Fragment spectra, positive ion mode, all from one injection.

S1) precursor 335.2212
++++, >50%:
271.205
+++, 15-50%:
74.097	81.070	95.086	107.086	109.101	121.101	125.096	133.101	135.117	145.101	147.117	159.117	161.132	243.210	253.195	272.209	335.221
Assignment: Likely formula C20H30O4 ([M+H]+, ion C20H31O4+). (p = 0.92). RT = 427 s.
Peak formulas, by exact mass: 81.070 = C6H9+; 95.086 = C7H11+; 107.086 = C8H11+; 109.101 = C8H13+; 125.096 = C8H13O+; 161.132 = C12H17+ (loss of C8H14O4); 243.210 = C18H27+ (loss of C2H4O4); 253.195 = C19H25+ (loss of CH6O4); 271.205 = C19H27O+ (loss of CH2O2 + H2O); 335.221 = C20H31O4+ precursor
Ranked candidates for C20H30O4 [M+H]+: C=CC1(C)CC(O)C2(CCC3C(C)(C(=O)O)CCCC3(C)C2=O)C1 (0.13); CC1(C(=O)O)CCCC2(C)C3CCC4CC3(CCC12)CC4C(=O)O (0.06); CC(C)C1=CC23CCC4C(C)(C(=O)O)CCCC4(C)C2CC1OO3 (0.05); CC1C(=O)C23CCC4C(C)(C(=O)O)CCCC4(C)C2(O)CCC1C3 (0.04); Agathic acid, C=C1CCC2C(C)(C(=O)O)CCCC2(C)C1CCC(C)=CC(=O)O (0.03); not listed (0.69)

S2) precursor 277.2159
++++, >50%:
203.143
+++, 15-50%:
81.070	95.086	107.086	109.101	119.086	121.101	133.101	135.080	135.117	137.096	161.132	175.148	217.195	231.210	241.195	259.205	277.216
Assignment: Ion formula C18H29O2+; adduct and structure open. (p = 1.00). RT = 427 s.
Peak formulas, by exact mass: 81.070 = C6H9+ (loss of C12H20O2); 95.086 = C7H11+ (loss of C11H18O2); 107.086 = C8H11+ (loss of C10H18O2); 109.101 = C8H13+ (loss of C10H16O2); 119.086 = C9H11+ (loss of C9H18O2); 135.080 = C9H11O+ (loss of C9H18O); 137.096 = C9H13O+ (loss of C9H16O); 161.132 = C12H17+ (loss of C6H12O2); 175.148 = C13H19+ (loss of C5H10O2); 203.143 = C14H19O+ (loss of C4H10O); 217.195 = C16H25+ (loss of C2H4O2); 231.210 = C17H27+ (loss of CH2O2); 241.195 = C18H25+ (loss of 2 H2O); 259.205 = C18H27O+ (loss of H2O); 277.216 = C18H29O2+ precursor

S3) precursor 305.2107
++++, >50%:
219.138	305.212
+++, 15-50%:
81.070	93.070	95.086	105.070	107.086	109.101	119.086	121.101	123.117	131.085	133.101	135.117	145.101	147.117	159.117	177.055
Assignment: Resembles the [M+H-H2O]+ spectrum of FA 18:4;O (m/z 275.2006); the precursor differs by +CH2O. Ion formula C19H29O3+. The formula is firmer than the structure. RT = 430 s.
Peak formulas, by exact mass: 81.070 = C6H9+; 93.070 = C7H9+; 95.086 = C7H11+; 105.070 = C8H9+; 107.086 = C8H11+ (loss of C11H18O3); 109.101 = C8H13+ (loss of C11H16O3); 119.086 = C9H11+ (loss of C10H18O3); 123.117 = C9H15+ (loss of C10H14O3); 305.212 = C19H29O3+ precursor

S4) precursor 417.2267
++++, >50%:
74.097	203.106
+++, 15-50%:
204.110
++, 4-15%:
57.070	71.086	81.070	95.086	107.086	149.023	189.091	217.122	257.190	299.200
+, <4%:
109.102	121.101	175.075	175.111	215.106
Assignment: Likely formula C24H32O6 ([M+H]+, ion C24H33O6+). (p = 0.97). RT = 430 s.
Peak formulas, by exact mass: 57.070 = C4H9+; 71.086 = C5H11+; 81.070 = C6H9+; 95.086 = C7H11+; 107.086 = C8H11+; 149.023 = C8H5O3+; 189.091 = C12H13O2+; 203.106 = C13H15O2+; 217.122 = C14H17O2+; 257.190 = C18H25O+ (loss of C6H8O5); 299.200 = C20H27O2+ (loss of C4H6O4)

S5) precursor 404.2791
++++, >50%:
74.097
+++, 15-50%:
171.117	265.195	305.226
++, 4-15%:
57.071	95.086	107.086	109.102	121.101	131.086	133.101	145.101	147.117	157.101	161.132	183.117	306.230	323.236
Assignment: Ion formula C24H38NO4+; adduct and structure open. (p = 0.97). RT = 430 s.
Peak formulas, by exact mass: 57.071 = C4H9+; 95.086 = C7H11+; 107.086 = C8H11+; 109.102 = C8H13+; 157.101 = C12H13+; 161.132 = C12H17+; 183.117 = C14H15+; 305.226 = C23H29+ (loss of CH9NO4); 323.236 = C23H31O+ (loss of CH7NO3)

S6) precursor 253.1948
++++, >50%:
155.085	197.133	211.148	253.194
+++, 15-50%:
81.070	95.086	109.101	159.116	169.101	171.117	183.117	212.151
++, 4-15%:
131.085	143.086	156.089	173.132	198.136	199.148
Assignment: Ion formula C19H25+; adduct and structure open. (p = 1.00). RT = 430 s.
Peak formulas, by exact mass: 81.070 = C6H9+ (loss of C13H16); 95.086 = C7H11+ (loss of C12H14); 109.101 = C8H13+ (loss of C11H12); 143.086 = C11H11+ (loss of C8H14); 155.085 = C12H11+ (loss of C7H14); 169.101 = C13H13+ (loss of C6H12); 183.117 = C14H15+ (loss of C5H10); 197.133 = C15H17+ (loss of C4H8); 199.148 = C15H19+ (loss of C4H6); 211.148 = C16H19+ (loss of C3H6); 253.194 = C19H25+ precursor

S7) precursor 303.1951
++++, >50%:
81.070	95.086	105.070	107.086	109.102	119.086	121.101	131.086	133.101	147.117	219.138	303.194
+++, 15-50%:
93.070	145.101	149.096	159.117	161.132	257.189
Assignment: Ion formula C19H27O3+; adduct and structure open. (p = 1.00). RT = 430 s.
Peak formulas, by exact mass: 81.070 = C6H9+; 93.070 = C7H9+; 95.086 = C7H11+; 105.070 = C8H9+ (loss of C11H18O3); 107.086 = C8H11+ (loss of C11H16O3); 109.102 = C8H13+ (loss of C11H14O3); 119.086 = C9H11+ (loss of C10H16O3); 161.132 = C12H17+ (loss of C7H10O3); 219.138 = C14H19O2+ (loss of C5H8O); 257.189 = C18H25O+ (loss of CH2O2); 303.194 = C19H27O3+ precursor

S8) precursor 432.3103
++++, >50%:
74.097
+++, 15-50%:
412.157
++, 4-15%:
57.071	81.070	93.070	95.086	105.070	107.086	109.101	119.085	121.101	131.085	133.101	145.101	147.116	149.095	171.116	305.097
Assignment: Ion formula C26H42NO4+; adduct and structure open. (p = 1.00). RT = 431 s.
Peak formulas, by exact mass: 57.071 = C4H9+; 81.070 = C6H9+; 93.070 = C7H9+; 95.086 = C7H11+; 105.070 = C8H9+; 107.086 = C8H11+; 109.101 = C8H13+; 119.085 = C9H11+

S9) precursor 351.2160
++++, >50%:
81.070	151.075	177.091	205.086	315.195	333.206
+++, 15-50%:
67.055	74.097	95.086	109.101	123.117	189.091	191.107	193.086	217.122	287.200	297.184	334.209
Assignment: Likely formula C20H30O5 ([M+H]+, ion C20H31O5+). (p = 0.92). RT = 432 s.
Peak formulas, by exact mass: 67.055 = C5H7+; 81.070 = C6H9+; 95.086 = C7H11+; 109.101 = C8H13+; 123.117 = C9H15+; 151.075 = C9H11O2+; 177.091 = C11H13O2+ (loss of C9H18O3); 189.091 = C12H13O2+ (loss of C8H18O3); 191.107 = C12H15O2+ (loss of C8H16O3); 193.086 = C11H13O3+ (loss of C9H18O2); 205.086 = C12H13O3+ (loss of C8H18O2); 217.122 = C14H17O2+ (loss of C6H14O3); 297.184 = C20H25O2+ (loss of 3 H2O); 315.195 = C20H27O3+ (loss of 2 H2O); 333.206 = C20H29O4+ (loss of H2O)

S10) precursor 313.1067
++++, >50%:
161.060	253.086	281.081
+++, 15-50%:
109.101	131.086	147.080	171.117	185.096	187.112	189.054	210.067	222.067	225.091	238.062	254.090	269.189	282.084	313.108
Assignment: Ion formula C18H17O5+; adduct and structure open. (p = 1.00). RT = 433 s.
Peak formulas, by exact mass: 147.080 = C10H11O+ (loss of C8H6O4); 161.060 = C10H9O2+ (loss of C8H8O3); 185.096 = C13H13O+ (loss of C5H4O4); 189.054 = C11H9O3+ (loss of C7H8O2); 210.067 = C14H10O2+•; 222.067 = C15H10O2+•; 225.091 = C15H13O2+ (loss of C3H4O3); 238.062 = C15H10O3+•; 253.086 = C16H13O3+ (loss of C2H4O2); 281.081 = C17H13O4+ (loss of CH4O); 313.108 = C18H17O5+ precursor

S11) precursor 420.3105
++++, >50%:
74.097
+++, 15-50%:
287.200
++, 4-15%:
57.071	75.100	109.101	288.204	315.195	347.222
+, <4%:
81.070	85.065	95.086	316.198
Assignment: Ion formula C25H42NO4+; adduct and structure open. (p = 0.99). RT = 435 s.
Peak formulas, by exact mass: 57.071 = C4H9+; 109.101 = C8H13+; 287.200 = C19H27O2+ (loss of C6H15NO2); 347.222 = C21H31O4+ (loss of C4H11N)

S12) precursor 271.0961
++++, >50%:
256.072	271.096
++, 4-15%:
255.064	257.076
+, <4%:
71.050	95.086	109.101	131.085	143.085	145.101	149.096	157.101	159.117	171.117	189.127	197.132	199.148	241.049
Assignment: Likely formula C16H14O4 ([M+H]+, ion C16H15O4+). (p = 0.98). RT = 437 s.
Peak formulas, by exact mass: 255.064 = C15H11O4+ (loss of CH4); 256.072 = C15H12O4+•; 271.096 = C16H15O4+ precursor

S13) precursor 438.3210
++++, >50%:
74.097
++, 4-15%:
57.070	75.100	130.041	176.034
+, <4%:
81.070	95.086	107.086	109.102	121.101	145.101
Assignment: Ion formula C25H44NO5+; adduct and structure open. (p = 0.98). RT = 438 s.
Peak formulas, by exact mass: 57.070 = C4H9+; 176.034 = C9H6NO3+

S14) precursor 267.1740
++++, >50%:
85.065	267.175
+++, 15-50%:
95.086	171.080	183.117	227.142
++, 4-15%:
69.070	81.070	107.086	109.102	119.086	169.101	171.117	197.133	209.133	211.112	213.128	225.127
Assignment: Ion formula C19H23O+; adduct and structure open. (p = 0.99). RT = 439 s.
Peak formulas, by exact mass: 69.070 = C5H9+ (loss of C14H14O); 81.070 = C6H9+ (loss of C13H14O); 85.065 = C5H9O+ (loss of C14H14); 95.086 = C7H11+ (loss of C12H12O); 107.086 = C8H11+ (loss of C11H12O); 109.102 = C8H13+ (loss of C11H10O); 119.086 = C9H11+ (loss of C10H12O); 169.101 = C13H13+ (loss of C6H10O); 171.080 = C12H11O+ (loss of C7H12); 183.117 = C14H15+ (loss of C5H8O); 197.133 = C15H17+ (loss of C4H6O); 209.133 = C16H17+ (loss of C3H6O); 211.112 = C15H15O+ (loss of C4H8); 213.128 = C15H17O+ (loss of C4H6); 225.127 = C16H17O+ (loss of C3H6); 267.175 = C19H23O+ precursor

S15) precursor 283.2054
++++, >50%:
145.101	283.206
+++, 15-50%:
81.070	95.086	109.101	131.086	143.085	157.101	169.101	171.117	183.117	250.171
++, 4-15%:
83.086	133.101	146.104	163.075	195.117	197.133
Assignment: Ion formula C20H27O+; adduct and structure open. (p = 1.00). RT = 439 s.
Peak formulas, by exact mass: 81.070 = C6H9+; 83.086 = C6H11+; 95.086 = C7H11+ (loss of C13H16O); 109.101 = C8H13+ (loss of C12H14O); 143.085 = C11H11+ (loss of C9H16O); 157.101 = C12H13+ (loss of C8H14O); 169.101 = C13H13+ (loss of C7H14O); 183.117 = C14H15+ (loss of C6H12O); 195.117 = C15H15+ (loss of C5H12O); 197.133 = C15H17+ (loss of C5H10O); 250.171 = C19H22+•; 283.206 = C20H27O+ precursor

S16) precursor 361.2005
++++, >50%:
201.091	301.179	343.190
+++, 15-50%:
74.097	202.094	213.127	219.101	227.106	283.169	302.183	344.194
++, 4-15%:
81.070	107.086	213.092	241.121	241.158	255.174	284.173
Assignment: Likely formula C21H28O5 ([M+H]+, ion C21H29O5+). Class: Prenol lipids. (p = 0.97). RT = 439 s.
Peak formulas, by exact mass: 81.070 = C6H9+; 107.086 = C8H11+; 201.091 = C13H13O2+ (loss of C8H16O3); 213.092 = C14H13O2+ (loss of C7H16O3); 213.127 = C15H17O+ (loss of C6H12O4); 219.101 = C13H15O3+ (loss of C8H14O2); 227.106 = C15H15O2+ (loss of C6H14O3); 255.174 = C18H23O+ (loss of C3H6O4); 283.169 = C19H23O2+ (loss of C2H6O3); 301.179 = C19H25O3+ (loss of C2H4O2); 343.190 = C21H27O4+ (loss of H2O)
Ranked candidates for C21H28O5 [M+H]+: COC(=O)C1(C)CCCC2(C)c3ccc(C(C)(C)OO)cc3C(=O)CC12 (0.07); COC(=O)C1(C)CCCC2(C)c3cc(OC)cc(CCO)c3C(=O)CC12 (0.05); not listed (0.88)

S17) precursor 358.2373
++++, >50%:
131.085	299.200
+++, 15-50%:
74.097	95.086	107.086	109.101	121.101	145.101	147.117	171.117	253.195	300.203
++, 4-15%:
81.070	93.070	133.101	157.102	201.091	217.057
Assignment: Likely formula C22H31NO3 ([M+H]+, ion C22H32NO3+). (p = 0.80). RT = 444 s.
Peak formulas, by exact mass: 74.097 = C4H12N+; 81.070 = C6H9+; 93.070 = C7H9+; 95.086 = C7H11+; 107.086 = C8H11+; 109.101 = C8H13+; 157.102 = C12H13+; 201.091 = C13H13O2+ (loss of C9H19NO); 253.195 = C19H25+ (loss of C3H7NO3); 299.200 = C20H27O2+ (loss of C2H5NO)

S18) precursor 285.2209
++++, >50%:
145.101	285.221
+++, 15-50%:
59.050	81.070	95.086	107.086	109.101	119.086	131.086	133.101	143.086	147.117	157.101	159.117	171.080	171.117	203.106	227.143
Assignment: Ion formula C20H29O+; adduct and structure open. (p = 1.00). RT = 444 s.
Peak formulas, by exact mass: 59.050 = C3H7O+; 81.070 = C6H9+; 95.086 = C7H11+ (loss of C13H18O); 107.086 = C8H11+ (loss of C12H18O); 109.101 = C8H13+ (loss of C12H16O); 119.086 = C9H11+ (loss of C11H18O); 143.086 = C11H11+ (loss of C9H18O); 157.101 = C12H13+ (loss of C8H16O); 171.080 = C12H11O+ (loss of C8H18); 227.143 = C16H19O+ (loss of C4H10); 285.221 = C20H29O+ precursor

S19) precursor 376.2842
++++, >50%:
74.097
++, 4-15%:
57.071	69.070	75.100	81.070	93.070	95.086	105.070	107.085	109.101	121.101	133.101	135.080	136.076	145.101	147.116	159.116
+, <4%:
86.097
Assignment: Ion formula C23H38NO3+; adduct and structure open. (p = 0.99). RT = 444 s.
Peak formulas, by exact mass: 57.071 = C4H9+; 69.070 = C5H9+; 74.097 = C4H12N+; 81.070 = C6H9+; 93.070 = C7H9+; 95.086 = C7H11+; 105.070 = C8H9+; 107.085 = C8H11+; 109.101 = C8H13+; 135.080 = C9H11O+; 136.076 = C8H10NO+

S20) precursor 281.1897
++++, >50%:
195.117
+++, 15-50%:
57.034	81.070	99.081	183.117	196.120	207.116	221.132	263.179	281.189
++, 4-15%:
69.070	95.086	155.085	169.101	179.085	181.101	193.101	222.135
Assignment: Ion formula C20H25O+; adduct and structure open. (p = 1.00). RT = 445 s.
Peak formulas, by exact mass: 57.034 = C3H5O+; 69.070 = C5H9+; 81.070 = C6H9+; 95.086 = C7H11+ (loss of C13H14O); 99.081 = C6H11O+ (loss of C14H14); 155.085 = C12H11+ (loss of C8H14O); 169.101 = C13H13+ (loss of C7H12O); 179.085 = C14H11+ (loss of C6H14O); 181.101 = C14H13+ (loss of C6H12O); 183.117 = C14H15+ (loss of C6H10O); 193.101 = C15H13+ (loss of C5H12O); 195.117 = C15H15+ (loss of C5H10O); 207.116 = C16H15+ (loss of C4H10O); 221.132 = C17H17+ (loss of C3H8O); 263.179 = C20H23+ (loss of H2O); 281.189 = C20H25O+ precursor

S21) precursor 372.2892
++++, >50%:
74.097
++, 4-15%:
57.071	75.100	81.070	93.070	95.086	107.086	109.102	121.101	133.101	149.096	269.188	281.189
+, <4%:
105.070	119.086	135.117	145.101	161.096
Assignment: Ion formula C24H38NO2+; adduct and structure open. (p = 0.98). RT = 445 s.
Peak formulas, by exact mass: 57.071 = C4H9+; 74.097 = C4H12N+; 81.070 = C6H9+; 93.070 = C7H9+; 95.086 = C7H11+; 107.086 = C8H11+; 109.102 = C8H13+

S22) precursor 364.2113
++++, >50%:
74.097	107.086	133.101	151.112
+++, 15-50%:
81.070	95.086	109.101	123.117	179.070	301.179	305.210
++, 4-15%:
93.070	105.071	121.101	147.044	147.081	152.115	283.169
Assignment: Ion formula C20H30NO5+; adduct and structure open. (p = 1.00). RT = 446 s.
Peak formulas, by exact mass: 81.070 = C6H9+; 93.070 = C7H9+; 95.086 = C7H11+; 105.071 = C8H9+; 107.086 = C8H11+; 109.101 = C8H13+; 123.117 = C9H15+; 147.044 = C9H7O2+; 147.081 = C10H11O+; 151.112 = C10H15O+; 179.070 = C10H11O3+ (loss of C10H19NO2); 283.169 = C19H23O2+ (loss of CH7NO3); 301.179 = C19H25O3+ (loss of CH5NO2)

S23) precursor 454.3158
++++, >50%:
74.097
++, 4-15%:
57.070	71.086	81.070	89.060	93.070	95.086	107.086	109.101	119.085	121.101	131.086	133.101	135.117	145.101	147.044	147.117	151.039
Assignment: Ion formula C25H44NO6+; adduct and structure open. (p = 0.97). RT = 447 s.
Peak formulas, by exact mass: 57.070 = C4H9+; 71.086 = C5H11+; 81.070 = C6H9+; 93.070 = C7H9+; 95.086 = C7H11+; 107.086 = C8H11+; 109.101 = C8H13+; 119.085 = C9H11+; 147.044 = C9H7O2+; 151.039 = C8H7O3+

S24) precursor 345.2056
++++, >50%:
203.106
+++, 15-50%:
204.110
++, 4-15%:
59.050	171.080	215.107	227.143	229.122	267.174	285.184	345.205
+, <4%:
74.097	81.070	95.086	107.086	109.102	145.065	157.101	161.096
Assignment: Likely formula C21H28O4 ([M+H]+, ion C21H29O4+). Class: Prenol lipids. (p = 0.94). RT = 447 s.
Peak formulas, by exact mass: 59.050 = C3H7O+; 171.080 = C12H11O+ (loss of C9H18O3); 203.106 = C13H15O2+ (loss of C8H14O2); 215.107 = C14H15O2+ (loss of C7H14O2); 227.143 = C16H19O+ (loss of C5H10O3); 229.122 = C15H17O2+ (loss of C6H12O2); 267.174 = C19H23O+ (loss of C2H6O3); 285.184 = C19H25O2+ (loss of C2H4O2); 345.205 = C21H29O4+ precursor
Ranked candidates for C21H28O4 [M+H]+: Methyl 15-hydroxy-7-oxodehydroabietate, COC(=O)C1(C)CCCC2(C)c3ccc(C(C)(C)O)cc3C(=O)CC12 (0.38); COC(=O)C1(C)CCCC2(C)c3cc(OC)c(C(C)=O)cc3CCC12 (0.27); COC(=O)C1(C)CCCC2(C)c3cc(O)c(C(C)C)cc3C(=O)CC12 (0.05); not listed (0.30)

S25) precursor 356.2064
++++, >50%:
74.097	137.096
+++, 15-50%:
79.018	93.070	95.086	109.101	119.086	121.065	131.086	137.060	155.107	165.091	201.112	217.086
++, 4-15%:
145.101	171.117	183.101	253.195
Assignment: Ion formula C18H30NO6+; adduct and structure open. (p = 0.99). RT = 448 s.
Peak formulas, by exact mass: 79.018 = C5H3O+; 93.070 = C7H9+; 95.086 = C7H11+; 109.101 = C8H13+; 119.086 = C9H11+; 121.065 = C8H9O+; 137.060 = C8H9O2+; 137.096 = C9H13O+; 155.107 = C9H15O2+; 165.091 = C10H13O2+ (loss of C8H17NO4); 183.101 = C10H15O3+ (loss of C8H15NO3); 201.112 = C10H17O4+ (loss of C8H13NO2)

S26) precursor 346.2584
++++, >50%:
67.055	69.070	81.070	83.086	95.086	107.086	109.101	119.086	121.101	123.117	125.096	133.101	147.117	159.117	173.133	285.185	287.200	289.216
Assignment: Ion formula C18H36NO5+; adduct and structure open. (p = 0.98). RT = 450 s.
Peak formulas, by exact mass: 67.055 = C5H7+; 69.070 = C5H9+; 81.070 = C6H9+; 83.086 = C6H11+; 95.086 = C7H11+; 107.086 = C8H11+; 109.101 = C8H13+; 119.086 = C9H11+; 123.117 = C9H15+; 125.096 = C8H13O+

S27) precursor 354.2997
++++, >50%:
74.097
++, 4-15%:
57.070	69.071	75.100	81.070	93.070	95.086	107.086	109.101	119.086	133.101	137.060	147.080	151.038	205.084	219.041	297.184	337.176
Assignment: Ion formula C21H40NO3+; adduct and structure open. (p = 1.00). RT = 454 s.
Peak formulas, by exact mass: 57.070 = C4H9+; 69.071 = C5H9+; 81.070 = C6H9+; 93.070 = C7H9+; 95.086 = C7H11+; 107.086 = C8H11+; 109.101 = C8H13+; 119.086 = C9H11+; 137.060 = C8H9O2+; 147.080 = C10H11O+

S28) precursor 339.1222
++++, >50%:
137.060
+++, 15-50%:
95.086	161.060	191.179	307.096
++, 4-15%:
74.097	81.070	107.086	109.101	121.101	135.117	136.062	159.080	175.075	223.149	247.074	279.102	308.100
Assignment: Ion formula C20H19O5+; adduct and structure open. (p = 0.94). RT = 454 s.
Peak formulas, by exact mass: 81.070 = C6H9+; 95.086 = C7H11+; 107.086 = C8H11+; 109.101 = C8H13+; 137.060 = C8H9O2+; 159.080 = C11H11O+ (loss of C9H8O4); 161.060 = C10H9O2+ (loss of C10H10O3); 175.075 = C11H11O2+ (loss of C9H8O3); 223.149 = C17H19+ (loss of C3O5); 247.074 = C17H11O2+ (loss of C3H8O3); 279.102 = C18H15O3+ (loss of C2H4O2); 307.096 = C19H15O4+ (loss of CH4O)

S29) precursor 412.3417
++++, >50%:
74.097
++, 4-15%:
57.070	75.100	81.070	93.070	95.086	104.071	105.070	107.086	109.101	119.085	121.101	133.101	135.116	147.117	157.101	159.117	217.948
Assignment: Ion formula C24H46NO4+; adduct and structure open. (p = 0.96). RT = 455 s.
Peak formulas, by exact mass: 57.070 = C4H9+; 81.070 = C6H9+; 93.070 = C7H9+; 95.086 = C7H11+; 105.070 = C8H9+; 107.086 = C8H11+; 109.101 = C8H13+; 119.085 = C9H11+; 157.101 = C12H13+

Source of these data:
Source given for the study: environmental samples
MS platform: Q Exactive HF
Preparation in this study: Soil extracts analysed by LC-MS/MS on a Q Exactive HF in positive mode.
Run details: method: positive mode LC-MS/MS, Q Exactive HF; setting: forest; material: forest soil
Study: Tuebingen Forest Soil Meta-Metabolome
Keywords: Soil, Meta-Metabolome
Repository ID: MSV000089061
